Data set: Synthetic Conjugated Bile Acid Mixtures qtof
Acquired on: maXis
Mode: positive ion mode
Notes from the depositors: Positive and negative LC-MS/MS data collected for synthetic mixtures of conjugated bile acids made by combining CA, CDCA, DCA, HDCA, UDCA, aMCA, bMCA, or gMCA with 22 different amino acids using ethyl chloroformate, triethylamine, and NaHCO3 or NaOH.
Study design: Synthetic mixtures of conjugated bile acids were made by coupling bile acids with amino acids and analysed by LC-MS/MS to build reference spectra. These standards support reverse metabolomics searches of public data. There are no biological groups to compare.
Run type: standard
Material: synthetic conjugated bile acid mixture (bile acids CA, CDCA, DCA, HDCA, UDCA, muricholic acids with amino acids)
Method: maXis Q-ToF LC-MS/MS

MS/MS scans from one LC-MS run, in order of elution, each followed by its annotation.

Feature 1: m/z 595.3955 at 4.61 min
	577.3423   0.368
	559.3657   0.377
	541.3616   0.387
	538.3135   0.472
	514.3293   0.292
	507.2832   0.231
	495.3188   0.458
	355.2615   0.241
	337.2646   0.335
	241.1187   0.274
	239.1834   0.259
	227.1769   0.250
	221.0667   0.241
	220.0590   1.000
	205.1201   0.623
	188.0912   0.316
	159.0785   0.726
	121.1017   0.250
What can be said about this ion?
No confident match or formula.

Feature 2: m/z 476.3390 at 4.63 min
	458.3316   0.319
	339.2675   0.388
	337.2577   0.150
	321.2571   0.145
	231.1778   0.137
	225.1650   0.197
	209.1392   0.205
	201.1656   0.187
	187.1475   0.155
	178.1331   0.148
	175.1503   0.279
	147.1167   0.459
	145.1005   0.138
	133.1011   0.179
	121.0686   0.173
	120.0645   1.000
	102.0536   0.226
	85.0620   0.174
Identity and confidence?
Ion formula C28H46NO5+; adduct and structure open. Class: Steroids and steroid derivatives. (p = 0.99).
Fragment ions: 120.0645 = C4H10NO3+ | 133.1011 = C10H13+ | 145.1005 = C11H13+ | 147.1167 = C11H15+ | 175.1503 = C13H19+ | 187.1475 = C14H19+ | 201.1656 = C15H21+ | 209.1392 = C9H21O5+ | 225.1650 = C17H21+ | 231.1778 = C16H23O+ | 339.2675 = C24H35O+ | 458.3316 = C28H44NO4+ loss of H2O

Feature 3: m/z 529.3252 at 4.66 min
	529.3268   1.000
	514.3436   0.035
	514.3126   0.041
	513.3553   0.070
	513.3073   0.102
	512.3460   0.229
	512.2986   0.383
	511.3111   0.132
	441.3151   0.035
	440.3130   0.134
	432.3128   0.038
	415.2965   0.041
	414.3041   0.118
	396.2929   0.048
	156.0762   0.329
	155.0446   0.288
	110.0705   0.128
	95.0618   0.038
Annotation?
Likely formula C28H46N2O6 ([M+Na]+, ion C28H46N2NaO6+). Class: Steroids and steroid derivatives. (p = 0.77).
Structure candidates for C28H46N2O6 [M+Na]+, most likely first: Asn-UDCA, CC(CCC(=O)NC(CC(N)=O)C(=O)O)C1CCC2C3C(O)CC4CC(O)CCC4(C)C3CCC12C, p=0.07 | Asn-HDCA, CC(CCC(=O)NC(CC(N)=O)C(=O)O)C1CCC2C3CC(O)C4CC(O)CCC4(C)C3CCC12C (in silico), p=0.03 | other, p=0.90
Fragment ions: 95.0618 = C5H7N2+ | 511.3111 = C28H44N2NaO5+ loss of H2O | 512.2986 = C28H43NNaO6+ loss of NH3 | 529.3268 = C28H46N2NaO6+ (precursor)

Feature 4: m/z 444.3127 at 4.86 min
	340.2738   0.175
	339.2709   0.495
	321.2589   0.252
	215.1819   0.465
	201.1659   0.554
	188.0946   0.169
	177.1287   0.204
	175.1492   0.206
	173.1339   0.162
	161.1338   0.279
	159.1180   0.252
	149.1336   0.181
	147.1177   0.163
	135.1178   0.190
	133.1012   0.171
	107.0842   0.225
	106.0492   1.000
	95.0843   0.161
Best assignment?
Ion formula C27H42NO4+; adduct and structure open. Class: Steroids and steroid derivatives. (p = 1.00).
Fragment ions: 95.0843 = C7H11+ | 106.0492 = C3H8NO3+ | 107.0842 = C8H11+ | 133.1012 = C10H13+ | 135.1178 = C10H15+ | 147.1177 = C11H15+ | 149.1336 = C11H17+ | 159.1180 = C12H15+ | 161.1338 = C12H17+ | 173.1339 = C13H17+ | 175.1492 = C13H19+ | 177.1287 = C12H17O+ | 188.0946 = C8H14NO4+ | 201.1659 = C15H21+ | 215.1819 = C16H23+ | 321.2589 = C24H33+ | 339.2709 = C24H35O+

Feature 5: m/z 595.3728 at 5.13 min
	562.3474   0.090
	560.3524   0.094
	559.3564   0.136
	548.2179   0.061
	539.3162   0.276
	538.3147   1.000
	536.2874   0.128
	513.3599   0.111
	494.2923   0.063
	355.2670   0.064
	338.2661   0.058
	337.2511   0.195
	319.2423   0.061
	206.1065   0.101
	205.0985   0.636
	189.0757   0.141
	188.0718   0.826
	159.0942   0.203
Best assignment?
Likely formula C35H50N2O6 ([M+H]+, ion C35H51N2O6+). Class: Steroids and steroid derivatives. (p = 0.98).
Structure candidates for C35H50N2O6 [M+H]+, most likely first: Trp-CA, CC(CCC(=O)NC(Cc1c[nH]c2ccccc12)C(=O)O)C1CCC2C3C(O)CC4CC(O)CCC4(C)C3CC(O)C12C, p=0.12 | Trp-bMCA, CC(CCC(=O)NC(Cc1c[nH]c2ccccc12)C(=O)O)C1CCC2C3C(O)C(O)C4CC(O)CCC4(C)C3CCC12C (in silico), p=0.10 | other, p=0.78
Fragment ions: 159.0942 = C10H11N2+ | 188.0718 = C11H10NO2+ | 205.0985 = C11H13N2O2+ | 355.2670 = C24H35O2+ | 494.2923 = C30H40NO5+ | 513.3599 = C32H49O5+ loss of C3H2N2O | 538.3147 = C32H44NO6+ loss of C3H7N | 559.3564 = C35H47N2O4+ loss of 2 H2O

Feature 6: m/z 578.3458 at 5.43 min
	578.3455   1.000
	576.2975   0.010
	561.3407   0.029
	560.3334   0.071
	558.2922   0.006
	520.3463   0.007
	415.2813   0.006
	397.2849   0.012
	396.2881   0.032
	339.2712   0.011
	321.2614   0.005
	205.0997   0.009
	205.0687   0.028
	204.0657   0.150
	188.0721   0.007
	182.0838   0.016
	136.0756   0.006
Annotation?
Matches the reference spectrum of Tyr-CDCA. Formula C33H49NO6, ion [M+Na]+, structure CC(CCC(=O)NC(Cc1ccc(O)cc1)C(=O)O)C1CCC2C3C(O)CC4CC(O)CCC4(C)C3CCC12C. Stereochemistry is not determined.
Fragment ions: 182.0838 = C9H12NO3+ | 188.0721 = C11H10NO2+ | 560.3334 = C33H47NNaO5+ loss of H2O | 578.3455 = C33H49NNaO6+ (precursor)

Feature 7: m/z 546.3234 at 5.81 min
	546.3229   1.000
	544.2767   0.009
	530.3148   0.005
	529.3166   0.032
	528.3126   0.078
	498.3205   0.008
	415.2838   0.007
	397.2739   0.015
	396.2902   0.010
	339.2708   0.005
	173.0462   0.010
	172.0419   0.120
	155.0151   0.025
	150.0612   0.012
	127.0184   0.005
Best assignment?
Ion formula C29H49NNaO5S+; adduct and structure open. Class: Steroids and steroid derivatives. (p = 0.98).
Fragment ions: 498.3205 = C28H45NNaO5+ loss of CH4S | 528.3126 = C29H47NNaO4S+ loss of H2O | 546.3229 = C29H49NNaO5S+ (precursor)

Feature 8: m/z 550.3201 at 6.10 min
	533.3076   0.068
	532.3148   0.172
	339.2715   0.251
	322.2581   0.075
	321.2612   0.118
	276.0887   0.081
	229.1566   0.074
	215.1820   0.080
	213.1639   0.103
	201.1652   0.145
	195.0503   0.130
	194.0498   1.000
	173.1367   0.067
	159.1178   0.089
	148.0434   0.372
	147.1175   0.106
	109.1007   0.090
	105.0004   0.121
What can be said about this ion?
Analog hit: Met-DCA | CSCCC(NC(=O)CCC(C)C1CCC2C3CCC4CC(O)CCC4(C)C3CC(O)C12C)C(=O)O | [M+H-H2O]+ | delta +43.9898 | +CO2. Ion formula C30H48NO6S+. Probably a carboxyl group added; the site is not known. The scaffold is a hypothesis.
Fragment ions: 109.1007 = C8H13+ | 147.1175 = C11H15+ | 148.0434 = C5H10NO2S+ | 159.1178 = C12H15+ | 173.1367 = C10H21S+ | 194.0498 = C6H12NO4S+ | 201.1652 = C15H21+ | 213.1639 = C16H21+ | 532.3148 = C30H46NO5S+ loss of H2O

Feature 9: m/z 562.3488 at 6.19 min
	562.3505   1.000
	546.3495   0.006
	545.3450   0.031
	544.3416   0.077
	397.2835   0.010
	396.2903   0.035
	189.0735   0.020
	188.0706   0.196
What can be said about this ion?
Ion formula C33H49NNaO5+; adduct and structure open. Class: Steroids and steroid derivatives. (p = 0.97).
Fragment ions: 544.3416 = C33H47NNaO4+ loss of H2O | 562.3505 = C33H49NNaO5+ (precursor)

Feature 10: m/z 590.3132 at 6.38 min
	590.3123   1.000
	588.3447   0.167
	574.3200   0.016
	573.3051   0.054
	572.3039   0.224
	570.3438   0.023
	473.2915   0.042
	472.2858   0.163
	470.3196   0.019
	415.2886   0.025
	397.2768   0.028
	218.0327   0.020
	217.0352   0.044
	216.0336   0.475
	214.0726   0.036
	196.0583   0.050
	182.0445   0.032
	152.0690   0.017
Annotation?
Likely formula C30H49NO7S ([M+Na]+, ion C30H49NNaO7S+). Class: Steroids and steroid derivatives. (p = 0.92).
Fragment ions: 196.0583 = C7H11NNaO4+ | 214.0726 = C9H12NO5+ | 572.3039 = C30H47NNaO6S+ loss of H2O | 590.3123 = C30H49NNaO7S+ (precursor)

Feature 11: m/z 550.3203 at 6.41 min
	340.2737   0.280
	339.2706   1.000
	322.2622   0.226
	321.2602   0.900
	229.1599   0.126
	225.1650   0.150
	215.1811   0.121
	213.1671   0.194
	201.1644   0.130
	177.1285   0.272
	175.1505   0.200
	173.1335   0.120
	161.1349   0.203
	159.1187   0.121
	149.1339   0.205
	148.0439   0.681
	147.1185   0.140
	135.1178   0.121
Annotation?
Level 4: C30H48NO6S+.
Fragment ions: 135.1178 = C10H15+ | 147.1185 = C11H15+ | 148.0439 = C5H10NO2S+ | 149.1339 = C11H17+ | 159.1187 = C12H15+ | 173.1335 = C13H17+ | 177.1285 = C12H17O+ | 201.1644 = C15H21+ | 215.1811 = C16H23+ | 225.1650 = C17H21+ | 229.1599 = C16H21O+
